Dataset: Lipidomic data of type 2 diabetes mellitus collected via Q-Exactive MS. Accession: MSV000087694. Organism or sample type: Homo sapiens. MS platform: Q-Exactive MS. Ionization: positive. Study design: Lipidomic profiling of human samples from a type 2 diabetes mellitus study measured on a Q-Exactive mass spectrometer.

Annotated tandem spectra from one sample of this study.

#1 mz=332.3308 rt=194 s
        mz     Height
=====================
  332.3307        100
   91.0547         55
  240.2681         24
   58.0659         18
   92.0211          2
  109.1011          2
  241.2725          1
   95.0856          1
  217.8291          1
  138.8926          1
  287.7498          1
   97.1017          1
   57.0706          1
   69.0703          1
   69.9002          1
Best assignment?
Benzyl-dimethyl-tetradecylammonium, CCCCCCCCCCCCCC[N+](C)(C)Cc1ccccc1 or a close isomer (C23H42N, [M]+). Likely class: Benzene and substituted derivatives.
Structure candidates for C23H42N [M]+, most likely first: 96% Benzyl-dimethyl-tetradecylammonium, CCCCCCCCCCCCCC[N+](C)(C)Cc1ccccc1; 4% something else

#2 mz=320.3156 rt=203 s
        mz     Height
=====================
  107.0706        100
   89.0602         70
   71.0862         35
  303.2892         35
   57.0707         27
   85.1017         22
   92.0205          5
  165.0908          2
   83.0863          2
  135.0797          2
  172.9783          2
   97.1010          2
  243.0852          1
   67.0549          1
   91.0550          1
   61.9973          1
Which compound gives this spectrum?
Likely formula C18H38O3 ([M+NH4]+, ion C18H42NO3+).
Structure candidates for C18H38O3 [M+NH4]+, most likely first: 50% 2-(2-tetradecoxyethoxy)ethanol, CCCCCCCCCCCCCCOCCOCCO; 50% something else

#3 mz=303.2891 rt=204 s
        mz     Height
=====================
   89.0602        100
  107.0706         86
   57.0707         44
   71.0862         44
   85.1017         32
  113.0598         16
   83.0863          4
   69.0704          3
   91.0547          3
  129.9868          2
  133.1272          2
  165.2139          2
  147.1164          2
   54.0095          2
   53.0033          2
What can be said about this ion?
Fragments: 107.0706 C4H11O3+, 57.0707 C4H9+. The ion is C18H39O3+. Likely class: Organooxygen compounds. Possibly an in-source product of 2.

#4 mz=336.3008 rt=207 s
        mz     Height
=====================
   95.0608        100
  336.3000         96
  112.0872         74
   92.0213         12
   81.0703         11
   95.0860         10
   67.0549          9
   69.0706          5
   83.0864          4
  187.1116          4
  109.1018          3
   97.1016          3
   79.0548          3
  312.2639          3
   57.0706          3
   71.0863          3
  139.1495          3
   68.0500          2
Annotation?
Likely formula C20H37N3O ([M+H]+, ion C20H38N3O+).
Structure candidates for C20H37N3O [M+H]+, most likely first: 15% histamine-C15:0, CCCCCCCCCCCCCCC(=O)NCCc1ncc[nH]1; 7% N-[2-(1H-imidazol-5-yl)ethyl]pentadecanamide, CCCCCCCCCCCCCCC(=O)NCCc1cnc[nH]1 (in silico); 78% something else

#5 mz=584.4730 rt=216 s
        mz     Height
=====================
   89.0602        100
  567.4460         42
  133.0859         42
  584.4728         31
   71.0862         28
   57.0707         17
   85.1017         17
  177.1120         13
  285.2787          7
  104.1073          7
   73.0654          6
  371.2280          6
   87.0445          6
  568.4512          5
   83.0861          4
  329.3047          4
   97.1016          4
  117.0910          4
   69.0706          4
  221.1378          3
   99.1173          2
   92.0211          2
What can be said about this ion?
The ion is C30H66NO9+.

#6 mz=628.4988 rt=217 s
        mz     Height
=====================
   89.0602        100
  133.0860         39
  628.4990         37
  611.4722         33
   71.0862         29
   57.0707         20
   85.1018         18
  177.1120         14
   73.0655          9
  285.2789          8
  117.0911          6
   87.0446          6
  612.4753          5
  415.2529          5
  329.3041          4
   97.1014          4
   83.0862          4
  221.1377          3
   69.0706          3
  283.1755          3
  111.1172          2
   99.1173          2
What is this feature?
The ion is C32H70NO10+. Likely class: Organooxygen compounds.

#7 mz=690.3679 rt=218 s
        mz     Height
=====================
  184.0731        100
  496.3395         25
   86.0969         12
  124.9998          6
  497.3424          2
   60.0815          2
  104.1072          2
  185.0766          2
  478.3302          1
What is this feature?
Unknown.

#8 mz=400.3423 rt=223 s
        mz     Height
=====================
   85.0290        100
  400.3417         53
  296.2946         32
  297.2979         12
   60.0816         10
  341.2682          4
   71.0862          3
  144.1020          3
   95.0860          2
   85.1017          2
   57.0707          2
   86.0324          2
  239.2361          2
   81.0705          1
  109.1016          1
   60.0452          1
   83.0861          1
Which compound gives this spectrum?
CAR 16:0, C23H45NO4, [M+H]+; acylcarnitine by its class-specific fragments. The spectrum gives chain length, not branching or attachment site.

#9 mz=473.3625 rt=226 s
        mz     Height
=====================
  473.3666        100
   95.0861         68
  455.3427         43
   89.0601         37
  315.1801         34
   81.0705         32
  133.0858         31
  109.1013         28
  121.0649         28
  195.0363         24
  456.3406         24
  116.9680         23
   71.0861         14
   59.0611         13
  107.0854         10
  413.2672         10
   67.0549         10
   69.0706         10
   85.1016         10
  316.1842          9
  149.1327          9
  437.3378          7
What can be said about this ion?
The ion is C30H49O4+.

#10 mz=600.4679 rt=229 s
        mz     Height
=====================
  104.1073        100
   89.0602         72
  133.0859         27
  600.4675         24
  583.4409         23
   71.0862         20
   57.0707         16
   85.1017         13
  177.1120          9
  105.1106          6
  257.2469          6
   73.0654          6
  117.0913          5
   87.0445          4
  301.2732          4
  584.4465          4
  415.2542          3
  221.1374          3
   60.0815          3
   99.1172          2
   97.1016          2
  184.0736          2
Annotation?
Peaks explained: 133.0859 C6H13O3+, 89.0602 C4H9O2+. The ion is C30H66NO10+. Likely class: Organooxygen compounds.

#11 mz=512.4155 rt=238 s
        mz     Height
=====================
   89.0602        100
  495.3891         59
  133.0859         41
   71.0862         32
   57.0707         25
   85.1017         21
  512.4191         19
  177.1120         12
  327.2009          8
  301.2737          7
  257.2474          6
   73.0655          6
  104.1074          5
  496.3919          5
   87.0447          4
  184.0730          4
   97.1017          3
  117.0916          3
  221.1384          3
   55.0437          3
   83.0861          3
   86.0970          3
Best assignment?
The ion is C26H58NO8+. Likely class: Organooxygen compounds.

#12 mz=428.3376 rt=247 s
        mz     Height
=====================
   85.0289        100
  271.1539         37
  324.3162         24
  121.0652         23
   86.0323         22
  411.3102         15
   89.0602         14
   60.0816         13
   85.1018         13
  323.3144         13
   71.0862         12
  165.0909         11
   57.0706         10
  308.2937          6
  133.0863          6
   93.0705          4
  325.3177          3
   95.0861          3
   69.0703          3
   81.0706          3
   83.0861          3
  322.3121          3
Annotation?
Fragment formulas: 271.1539 C14H23O5+, 85.0289 C4H5O2+. acylcarnitine; CAR 17:1;O; C24H45NO5; [M+H]+.

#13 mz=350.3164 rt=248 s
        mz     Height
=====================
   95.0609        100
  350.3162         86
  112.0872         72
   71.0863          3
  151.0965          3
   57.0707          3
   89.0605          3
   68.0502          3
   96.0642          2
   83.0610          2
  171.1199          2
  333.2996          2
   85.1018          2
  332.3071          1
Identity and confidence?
Likely formula C21H39N3O ([M+H]+, ion C21H40N3O+). Likely class: Fatty Acyls.

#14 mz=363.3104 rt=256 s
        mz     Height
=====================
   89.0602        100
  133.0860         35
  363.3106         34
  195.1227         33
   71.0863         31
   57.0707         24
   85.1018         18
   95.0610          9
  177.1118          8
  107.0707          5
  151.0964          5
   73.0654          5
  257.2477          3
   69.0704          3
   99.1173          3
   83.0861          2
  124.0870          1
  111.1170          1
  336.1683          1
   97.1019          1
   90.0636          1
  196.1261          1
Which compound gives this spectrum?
Peaks explained: 195.1227 C8H19O5+, 71.0863 C5H11+. 3,6,9,12-Tetraoxatetracosan-1-ol, C20H42O5, [M+H]+, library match (level 2). SMILES CCCCCCCCCCCCOCCOCCOCCOCCO Chain, branch and double-bond positions are not determined.

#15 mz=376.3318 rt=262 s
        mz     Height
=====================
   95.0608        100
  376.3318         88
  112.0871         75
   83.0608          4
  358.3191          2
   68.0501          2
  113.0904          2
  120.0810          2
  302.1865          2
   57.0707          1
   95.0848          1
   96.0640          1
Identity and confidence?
Likely formula C23H41N3O ([M+H]+, ion C23H42N3O+). Likely class: Fatty Acyls.

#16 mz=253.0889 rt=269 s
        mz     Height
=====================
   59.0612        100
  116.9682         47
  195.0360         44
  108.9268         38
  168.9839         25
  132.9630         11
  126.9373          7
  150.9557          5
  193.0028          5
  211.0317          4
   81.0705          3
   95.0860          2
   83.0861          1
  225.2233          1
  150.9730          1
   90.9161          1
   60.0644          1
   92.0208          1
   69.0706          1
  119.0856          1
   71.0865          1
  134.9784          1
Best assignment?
Unassigned.

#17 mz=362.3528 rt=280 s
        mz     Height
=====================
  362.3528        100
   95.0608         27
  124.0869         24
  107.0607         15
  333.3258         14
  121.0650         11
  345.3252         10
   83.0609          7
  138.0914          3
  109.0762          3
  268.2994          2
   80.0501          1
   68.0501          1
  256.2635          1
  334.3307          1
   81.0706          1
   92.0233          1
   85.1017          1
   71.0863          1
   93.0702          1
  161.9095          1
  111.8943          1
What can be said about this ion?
Fragment formulas: 124.0869 C6H10N3+, 95.0608 C5H7N2+. The ion is C23H44N3+.

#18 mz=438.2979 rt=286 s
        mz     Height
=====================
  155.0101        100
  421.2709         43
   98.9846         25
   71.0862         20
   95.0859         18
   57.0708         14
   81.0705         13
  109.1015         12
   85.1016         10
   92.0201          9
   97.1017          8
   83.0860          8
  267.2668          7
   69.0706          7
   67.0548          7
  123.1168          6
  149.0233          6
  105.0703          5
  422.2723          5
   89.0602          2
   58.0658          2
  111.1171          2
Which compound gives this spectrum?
Fragments: 155.0101 C3H8O5P+, 98.9846 H4O4P+, 95.0859 C7H11+, 81.0705 C6H9+, 71.0862 C5H11+, 57.0708 C4H9+. The ion is C21H45NO6P+.
Structure candidates for C21H41O6P [M+NH4]+, most likely first: 45% CPA(18:0/0:0), CCCCCCCCCCCCCCCCCC(=O)OCC1COP(=O)(O)O1; 3% CCCCCCCC=CCCCCCCCCC1OCC(COP(=O)(O)O)O1; 52% something else

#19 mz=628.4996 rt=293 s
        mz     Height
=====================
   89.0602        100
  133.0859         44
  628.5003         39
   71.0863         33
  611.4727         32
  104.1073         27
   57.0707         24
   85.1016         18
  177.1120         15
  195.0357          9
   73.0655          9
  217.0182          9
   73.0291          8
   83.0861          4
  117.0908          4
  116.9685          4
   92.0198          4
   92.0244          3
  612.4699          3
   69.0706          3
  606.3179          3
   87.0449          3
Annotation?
The ion is C32H70NO10+. Likely class: Organooxygen compounds.

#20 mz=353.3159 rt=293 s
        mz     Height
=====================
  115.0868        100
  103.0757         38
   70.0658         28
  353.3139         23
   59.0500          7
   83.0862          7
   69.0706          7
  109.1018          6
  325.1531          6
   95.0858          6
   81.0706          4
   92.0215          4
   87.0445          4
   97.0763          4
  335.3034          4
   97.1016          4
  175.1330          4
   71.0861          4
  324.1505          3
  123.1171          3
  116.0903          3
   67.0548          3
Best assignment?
Likely formula C21H40N2O2 ([M+H]+, ion C21H41N2O2+). Likely class: Carboxylic acids and derivatives.
Structure candidates for C21H40N2O2 [M+H]+, most likely first: 19% CCCCCCCCCCCCCCCC(=O)NC1CCCNC1=O (in silico); 81% something else

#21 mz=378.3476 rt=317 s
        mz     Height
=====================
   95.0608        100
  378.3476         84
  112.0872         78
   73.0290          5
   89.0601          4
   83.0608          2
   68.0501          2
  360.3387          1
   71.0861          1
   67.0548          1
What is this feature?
Likely formula C23H43N3O ([M+H]+, ion C23H44N3O+). Likely class: Fatty Acyls.
Structure candidates for C23H43N3O [M+H]+, most likely first: 27% histamine-C18:0, CCCCCCCCCCCCCCCCCC(=O)NCCc1ncc[nH]1; 73% something else

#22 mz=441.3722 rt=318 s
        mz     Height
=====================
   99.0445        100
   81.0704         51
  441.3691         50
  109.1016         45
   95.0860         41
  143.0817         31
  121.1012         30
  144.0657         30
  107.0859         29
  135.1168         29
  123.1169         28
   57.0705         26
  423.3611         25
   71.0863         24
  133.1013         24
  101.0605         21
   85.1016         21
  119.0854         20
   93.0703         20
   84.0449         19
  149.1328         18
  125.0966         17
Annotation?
The ion is C30H49O2+.

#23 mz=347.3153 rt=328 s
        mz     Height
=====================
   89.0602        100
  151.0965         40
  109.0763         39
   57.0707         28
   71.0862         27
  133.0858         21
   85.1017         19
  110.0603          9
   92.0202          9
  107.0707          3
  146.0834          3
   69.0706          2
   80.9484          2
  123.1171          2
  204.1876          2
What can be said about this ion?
Assigned ions: 151.0965 C6H15O4+, 85.1017 C6H13+, 71.0862 C5H11+, 57.0707 C4H9+. Likely formula C20H42O4 ([M+H]+, ion C20H43O4+). Likely class: Organooxygen compounds.
Structure candidates for C20H42O4 [M+H]+, most likely first: 54% 2-[2-(2-tetradecoxyethoxy)ethoxy]ethanol, CCCCCCCCCCCCCCOCCOCCOCCO; 46% something else

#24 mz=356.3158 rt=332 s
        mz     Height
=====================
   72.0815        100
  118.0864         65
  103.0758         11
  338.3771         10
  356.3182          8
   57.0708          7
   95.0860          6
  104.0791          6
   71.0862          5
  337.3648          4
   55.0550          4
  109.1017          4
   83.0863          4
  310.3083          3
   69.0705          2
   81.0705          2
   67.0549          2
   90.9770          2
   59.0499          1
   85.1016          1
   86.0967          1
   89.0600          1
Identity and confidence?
Likely formula C21H41NO3 ([M+H]+, ion C21H42NO3+).
Structure candidates for C21H41NO3 [M+H]+, most likely first: 30% N-Palmitoyl valine, CCCCCCCCCCCCCCCC(=O)NC(C(=O)O)C(C)C; 4% 2-(hexadecanoylamino)pentanoic acid, CCCCCCCCCCCCCCCC(=O)NC(CCC)C(=O)O; 66% something else

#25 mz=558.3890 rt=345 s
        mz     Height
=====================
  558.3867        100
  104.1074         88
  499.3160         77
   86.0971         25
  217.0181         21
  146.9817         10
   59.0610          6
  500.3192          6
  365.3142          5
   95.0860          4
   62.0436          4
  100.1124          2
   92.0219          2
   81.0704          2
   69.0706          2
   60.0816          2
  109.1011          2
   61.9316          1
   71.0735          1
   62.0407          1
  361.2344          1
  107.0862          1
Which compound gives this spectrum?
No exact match. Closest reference: LPC O-18:0 ([M+Na]+ 532.3737), shifted by +26.0157 (+C2H2). Likely C28H58NO6P, observed as [M+Na]+. Reads as C2H2 more (two carbons and a double bond). The formula is firmer than the structure.
